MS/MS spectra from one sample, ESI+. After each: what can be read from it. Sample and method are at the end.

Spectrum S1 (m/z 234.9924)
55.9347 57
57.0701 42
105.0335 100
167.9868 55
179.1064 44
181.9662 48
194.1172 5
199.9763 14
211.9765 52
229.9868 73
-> No confident match or formula.

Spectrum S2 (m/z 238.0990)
78.9859 3
125.0152 100 C7H6Cl+ chlorobenzyl
163.0307 8 C10H8Cl+ (C3H9NO lost)
179.0620 47 C11H12Cl+ (C2H5NO lost)
189.0470 3 C12H10Cl+ (CH7NO lost)
194.1181 4
207.0572 39 C12H12ClO+ (CH5N lost)
220.0891 44 C13H15ClN+ (H2O lost)
220.1332 6
238.0990 81 C13H17ClNO+ (precursor)
-> Ketamine, C13H16ClNO, [M+H]+, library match (level 2). SMILES CNC1(c2ccccc2Cl)CCCCC1=O.

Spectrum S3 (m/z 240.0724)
58.0653 15
71.0984 2
135.0296 4 C5H3N4O+
140.1431 15
152.0564 100 C5H6N5O+ (C3H4O3 lost)
153.0400 3
164.0563 5 C6H6N5O+ (C2H4O3 lost)
194.1171 22
195.9958 10
240.0713 12 C8H10N5O4+ (precursor)
-> C8H10N5O4+; most likely C8H9N5O4 as [M+H]+. No structure assigned.
Chance of each structure for C8H9N5O4 [M+H]+: 9-Carboxymethoxymethylguanine, Nc1nc2c(ncn2COCC(=O)O)c(=O)[nH]1: 0.44 | 2-(2-amino-6-oxo-1H-purin-9-yl)-2-methoxyacetic acid, COC(C(=O)O)n1cnc2c(=O)[nH]c(N)nc21: 0.10 | 3-(2-amino-6-oxo-1H-purin-9-yl)-2-hydroxypropanoic acid, Nc1nc2c(ncn2CC(O)C(=O)O)c(=O)[nH]1: 0.05 | Nc1nc2ncn(COCC(=O)O)c2c(=O)[nH]1 (in silico): 0.04 | other: 0.37

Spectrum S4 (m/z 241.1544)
58.0653 7 C3H8N+
70.0648 1 C4H8N+
84.0807 3 C5H10N+
128.1064 2 C7H14NO+
144.1015 1 C7H14NO2+ (C5H7NO lost)
194.1175 6 C11H16NO2+ (CH5NO lost)
195.9965 4
196.0964 4 C10H14NO3+ (C2H7N lost)
241.1541 100 C12H21N2O3+ (precursor)
-> Composition C12H21N2O3+; not identified further. Class: Carboxylic acids and derivatives.
Chance of each structure: N,N-dimethyl-prolyl-proline, C[N+]1(C)CCCC1C(=O)N1CCCC1C(=O)O as [M]+: 0.30 | CN(C)CCC=CC(=O)N1CCCC1C(=O)O as [M+H]+ (in silico): 0.03 | other: 0.67

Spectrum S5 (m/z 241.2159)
55.0545 14 C4H7+
67.0544 20 C5H7+
69.0699 23 C5H9+
81.0701 38 C6H9+
83.0854 12 C6H11+
95.0854 22 C7H11+
109.1012 32 C8H13+
123.1167 14 C9H15+
135.1167 16
241.2157 100 C15H29O2+ (precursor)
-> Composition C15H29O2+; not identified further.

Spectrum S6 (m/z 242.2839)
70.0883 1
100.1119 3 C6H14N+
130.1588 1 C8H20N+
142.1590 21 C9H20N+
184.2056 4 C12H26N+ (C4H10 lost)
186.2216 9 C12H28N+ (C4H8 lost)
194.1167 1
208.8847 1
242.2838 100 C16H36N+ (precursor)
-> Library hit: Tetrabutylammonium; C16H36N; [M]+; CCCC[N+](CCCC)(CCCC)CCCC.

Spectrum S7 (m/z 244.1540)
83.0492 13 C5H7O+
85.0284 100 C4H5O2+
101.0596 3
172.0175 6
185.0808 24 C9H13O4+ (C3H9N lost)
194.0788 9
194.1178 13 C11H16NO2+ (CH6O2 lost)
195.0622 11
195.9968 3
244.1539 30 C12H22NO4+ (precursor)
-> Level 3: CAR 5:1 | C12H21NO4 | [M+H]+.

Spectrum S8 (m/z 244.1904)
81.0698 13 C6H9+
83.0854 14 C6H11+
95.0852 12 C7H11+
97.1009 8 C7H13+
107.0851 5 C8H11+
121.1009 6 C9H13+
163.1480 15 C12H19+ (CH7NO3 lost)
180.1739 23 C12H22N+ (CH2O2 + H2O lost)
198.1847 6 C12H24NO+ (CH2O2 lost)
226.1798 100 C13H24NO2+ (H2O lost)
-> C13H26NO3+; most likely C13H25NO3 as [M+H]+. No structure assigned. Class: Fatty Acyls.
Chance of each structure for C13H25NO3 [M+H]+: 13-amino-13-oxotridecanoic acid, NC(=O)CCCCCCCCCCCC(=O)O (in silico): 0.21 | other: 0.79
